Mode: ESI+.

add_spectrum(Spectrum=1, PrecursorMz=752.5600, ChargeState="1+", mz_array=[361.2735, 392.2918, 86.0967, 95.0858, 57.0704, 91.0543, 119.0861, 85.1015, 67.0549, 81.0704], intensity_array=[999, 623, 586, 527, 526, 481, 469, 458, 438, 437], label=["C23H37O3+", "C20H43NO4P+", "C5H12N+", "C7H11+", "C4H9+", "C7H7+", "C9H11+", "C6H13+", "C5H7+", "C6H9+"])
Assignment: Composition C43H79NO7P+; not identified further. Elutes at 1156 s.

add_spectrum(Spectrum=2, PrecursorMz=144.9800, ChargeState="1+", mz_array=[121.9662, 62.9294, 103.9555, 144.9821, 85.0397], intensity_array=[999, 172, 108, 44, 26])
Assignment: Unknown. Elutes at 1225 s.

add_spectrum(Spectrum=3, PrecursorMz=752.5600, ChargeState="1+", mz_array=[361.2742, 392.2906, 81.0703, 67.0547, 69.0703, 91.0543, 95.0855, 93.0699, 121.1013, 59.0497], intensity_array=[999, 559, 437, 397, 387, 356, 354, 353, 338, 328], label=["C23H37O3+", "C20H43NO4P+", "C6H9+", "C5H7+", "C5H9+", "C7H7+", "C7H11+", "C7H9+", "C9H13+", "C3H7O+"])
Assignment: Composition C43H79NO7P+; not identified further. Class: Glycerophospholipids. Elutes at 1188 s.

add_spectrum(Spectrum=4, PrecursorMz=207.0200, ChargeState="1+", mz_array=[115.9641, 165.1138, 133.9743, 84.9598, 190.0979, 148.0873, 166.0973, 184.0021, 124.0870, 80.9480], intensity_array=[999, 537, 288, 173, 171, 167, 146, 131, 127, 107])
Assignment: Unassigned. Elutes at 1167 s.

add_spectrum(Spectrum=5, PrecursorMz=648.6302, ChargeState="1+", mz_array=[262.2531, 280.2638, 264.2690, 263.2560, 630.6244, 283.0336, 264.3313, 125.0498, 82.0653, 279.6891], intensity_array=[999, 147, 146, 129, 44, 43, 43, 37, 36, 34], label=["C18H32N+", "C18H34NO+", "C18H34N+", "", "", "", "", "", "", ""])
Assignment: C42H82NO3+; most likely C42H81NO3 as [M+H]+. No structure assigned. Elutes at 1362 s.

add_spectrum(Spectrum=6, PrecursorMz=832.5800, ChargeState="1+", mz_array=[184.0735, 86.0965, 146.9819, 125.0001, 60.0813, 185.0771], intensity_array=[999, 177, 107, 53, 27, 25], label=["C5H15NO4P+", "C5H12N+", "", "C2H6O4P+", "", ""])
Assignment: C48H83NO8P+; most likely C48H82NO8P as [M+H]+. No structure assigned. Elutes at 1175 s.

add_spectrum(Spectrum=7, PrecursorMz=834.6000, ChargeState="1+", mz_array=[184.0735, 86.0966, 146.9821, 185.0775, 124.9999], intensity_array=[999, 210, 103, 85, 26], label=["C5H15NO4P+", "C5H12N+", "", "", ""])
Assignment: [M+H]+ of PC 40:6, C48H84NO8P. Elutes at 1043 s.

add_spectrum(Spectrum=8, PrecursorMz=681.6500, ChargeState="1+", mz_array=[381.3834, 100.1120, 645.6328, 364.3581, 126.0295, 396.1669, 344.0518, 194.9901, 221.8392, 545.0370], intensity_array=[999, 993, 412, 236, 66, 64, 62, 58, 58, 58], label=["C24H49N2O+", "C6H14N+", "C42H81N2O2+ (loss of 2 H2O)", "C24H46NO+", "", "", "", "", "", ""])
Assignment: C42H85N2O4+; most likely C42H84N2O4 as [M+H]+. No structure assigned. Elutes at 1178 s.
Structure candidates for C42H84N2O4 [M+H]+, most likely first: CCCCCCC(O)CCCCCCCCCCC(=O)NCCCCCCNC(=O)CCCCCCCCCCC(O)CCCCCC 0.57; other 0.43

add_spectrum(Spectrum=9, PrecursorMz=622.6100, ChargeState="1+", mz_array=[264.2686, 59.0612, 265.2737, 282.2802, 252.2704, 199.0248, 324.0430, 468.2302, 200.1475, 82.0660], intensity_array=[999, 126, 106, 62, 60, 28, 28, 27, 26, 24], label=["C18H34N+", "", "", "C18H36NO+", "", "", "", "", "", ""])
Assignment: [M+H]+ of Cer 18:1;O2/22:0, C40H79NO3 (rule-based lipid annotation). Double-bond positions are not determined. Elutes at 1312 s.

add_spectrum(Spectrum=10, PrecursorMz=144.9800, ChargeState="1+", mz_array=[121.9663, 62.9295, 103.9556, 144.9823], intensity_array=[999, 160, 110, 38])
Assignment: No confident match or formula. Elutes at 1287 s.

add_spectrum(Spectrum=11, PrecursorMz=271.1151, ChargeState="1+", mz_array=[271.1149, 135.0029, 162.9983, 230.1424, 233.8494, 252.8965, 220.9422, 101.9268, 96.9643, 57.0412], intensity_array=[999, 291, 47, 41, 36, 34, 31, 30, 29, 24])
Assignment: No confident match or formula. Elutes at 1333 s.

add_spectrum(Spectrum=12, PrecursorMz=165.1134, ChargeState="1+", mz_array=[124.0870, 148.0870, 165.1138, 107.0604, 83.0606, 125.0819, 125.0717, 115.9641, 59.0609, 123.0916], intensity_array=[999, 412, 332, 291, 208, 100, 95, 92, 58, 49], label=["C6H10N3+ (loss of C2H3N)", "C8H10N3+ (loss of NH3)", "C8H13N4+ precursor", "C6H7N2+ (loss of C2H6N2)", "C4H7N2+ (loss of C4H6N2)", "C5H9N4+ (loss of C3H4)", "", "", "C2H7N2+", "C7H11N2+ (loss of CH2N2)"])
Assignment: Composition C8H13N4+; not identified further. Elutes at 1116 s.

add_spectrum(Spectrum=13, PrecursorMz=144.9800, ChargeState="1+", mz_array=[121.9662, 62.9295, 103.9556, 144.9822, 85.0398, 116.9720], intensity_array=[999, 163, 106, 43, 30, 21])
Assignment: Not annotated. Elutes at 1203 s.

add_spectrum(Spectrum=14, PrecursorMz=726.5421, ChargeState="1+", mz_array=[57.0704, 71.0858, 85.1014, 337.2724, 57.0340, 585.5253, 95.0858, 81.0703, 67.0545, 566.6902], intensity_array=[999, 870, 752, 591, 354, 313, 147, 127, 123, 96], label=["C4H9+", "C5H11+", "C6H13+", "C21H37O3+", "C3H5O+", "C39H69O3+", "C7H11+", "C6H9+", "C5H7+", ""])
Assignment: Composition C41H77NO7P+; not identified further. Class: Glycerophospholipids. Elutes at 1086 s.

add_spectrum(Spectrum=15, PrecursorMz=830.5670, ChargeState="1+", mz_array=[146.9818, 86.0965, 184.0735, 647.5023, 95.0857, 67.0546, 81.0701, 83.0857, 71.0733, 91.0543], intensity_array=[999, 621, 190, 120, 77, 66, 52, 49, 47, 44], label=["C2H5NaO4P+", "C5H12N+", "", "", "C7H11+", "C5H7+", "C6H9+", "C6H11+", "", "C7H7+"])
Assignment: C46H82NNaO8P+; most likely C46H82NO8P as [M+Na]+. No structure assigned. Elutes at 1061 s.

add_spectrum(Spectrum=16, PrecursorMz=700.5300, ChargeState="1+", mz_array=[337.2734, 364.2622, 95.0855, 81.0699, 67.0547, 266.2842, 83.0857, 109.1015, 338.2782, 69.0703], intensity_array=[999, 273, 233, 225, 173, 157, 131, 129, 125, 117], label=["C21H37O3+", "", "C7H11+", "C6H9+", "C5H7+", "C18H36N+", "C6H11+", "C8H13+", "", "C5H9+"])
Assignment: Composition C39H75NO7P+; not identified further. Elutes at 1054 s.

add_spectrum(Spectrum=17, PrecursorMz=646.6144, ChargeState="1+", mz_array=[262.2525, 264.2691, 280.2620, 250.2528, 263.2569, 473.0513, 265.2715, 336.2761, 145.9449], intensity_array=[999, 312, 124, 63, 58, 49, 36, 34, 33], label=["C18H32N+", "C18H34N+", "C18H34NO+", "C17H32N+", "", "", "", "", ""])
Assignment: C42H80NO3+; most likely C42H79NO3 as [M+H]+. No structure assigned. Elutes at 1230 s.

add_spectrum(Spectrum=18, PrecursorMz=431.3627, ChargeState="1+", mz_array=[148.0758, 119.0856, 165.1023, 309.3259, 135.0803, 90.9768, 147.0915, 158.9642, 105.0337, 431.3623], intensity_array=[999, 516, 349, 273, 175, 173, 103, 91, 81, 68], label=["C9H10NO+", "C9H11+", "C9H13N2O+", "C20H41N2+", "C9H11O+", "", "C9H11N2+", "", "C7H5O+", "C27H47N2O2+ precursor"])
Assignment: C27H47N2O2+; most likely C27H46N2O2 as [M+H]+. No structure assigned. Elutes at 1083 s.
Structure candidates for C27H46N2O2 [M+H]+, most likely first: CCCCCCCCCCCCCCCCCC(=O)NCCNC(=O)c1ccccc1 (in silico) 0.22; other 0.78

add_spectrum(Spectrum=19, PrecursorMz=834.6000, ChargeState="1+", mz_array=[184.0734, 86.0965, 146.9819, 185.0777, 124.9998], intensity_array=[999, 222, 195, 102, 28], label=["C5H15NO4P+", "C5H12N+", "", "", ""])
Assignment: [M+H]+ of PC 40:6, C48H84NO8P. Elutes at 1070 s.

add_spectrum(Spectrum=20, PrecursorMz=165.1134, ChargeState="1+", mz_array=[124.0870, 148.0869, 165.1136, 107.0604, 83.0605, 125.0821, 125.0710, 59.0607, 115.9639, 84.0446], intensity_array=[999, 473, 317, 300, 210, 118, 111, 62, 62, 43], label=["C6H10N3+ (loss of C2H3N)", "C8H10N3+ (loss of NH3)", "C8H13N4+ precursor", "C6H7N2+ (loss of C2H6N2)", "C4H7N2+ (loss of C4H6N2)", "C5H9N4+ (loss of C3H4)", "", "C2H7N2+", "", ""])
Assignment: Composition C8H13N4+; not identified further. Elutes at 1139 s.

add_spectrum(Spectrum=21, PrecursorMz=648.6306, ChargeState="1+", mz_array=[264.2687, 282.2794, 252.2688, 265.2725, 82.0655], intensity_array=[999, 109, 104, 86, 36], label=["C18H34N+", "C18H36NO+", "C17H34N+", "", ""])
Assignment: Lipid: Cer 18:1;O2/24:1 (C42H81NO3, [M+H]+). Double-bond positions are not determined. Elutes at 1298 s.

add_spectrum(Spectrum=22, PrecursorMz=726.5423, ChargeState="1+", mz_array=[57.0704, 71.0858, 85.1014, 57.0340, 585.5279, 95.0857, 109.1011, 550.5311, 91.9245, 166.1799], intensity_array=[999, 753, 629, 428, 316, 62, 44, 42, 39, 38], label=["C4H9+", "C5H11+", "C6H13+", "C3H5O+", "C39H69O3+", "C7H11+", "C8H13+", "", "", ""])
Assignment: Composition C41H77NO7P+; not identified further. Class: Glycerophospholipids. Elutes at 1062 s.

add_spectrum(Spectrum=23, PrecursorMz=753.5887, ChargeState="1+", mz_array=[86.0965, 146.9818, 570.5229, 694.5157, 571.5293, 184.0731, 97.1011, 69.0703, 83.0857, 753.5847], intensity_array=[999, 925, 676, 275, 150, 121, 114, 107, 94, 86], label=["C5H12N+", "C2H5NaO4P+", "", "C38H74NNaO6P+ (loss of C3H9N)", "", "", "C7H13+", "C5H9+", "C6H11+", "C41H83N2NaO6P+ precursor"])
Assignment: [M+Na]+ of SM 36:1;O2, C41H83N2O6P. Elutes at 1105 s.

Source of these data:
MS platform: Q-Exactive plus
Sample metadata: run type: pooled QC
Study: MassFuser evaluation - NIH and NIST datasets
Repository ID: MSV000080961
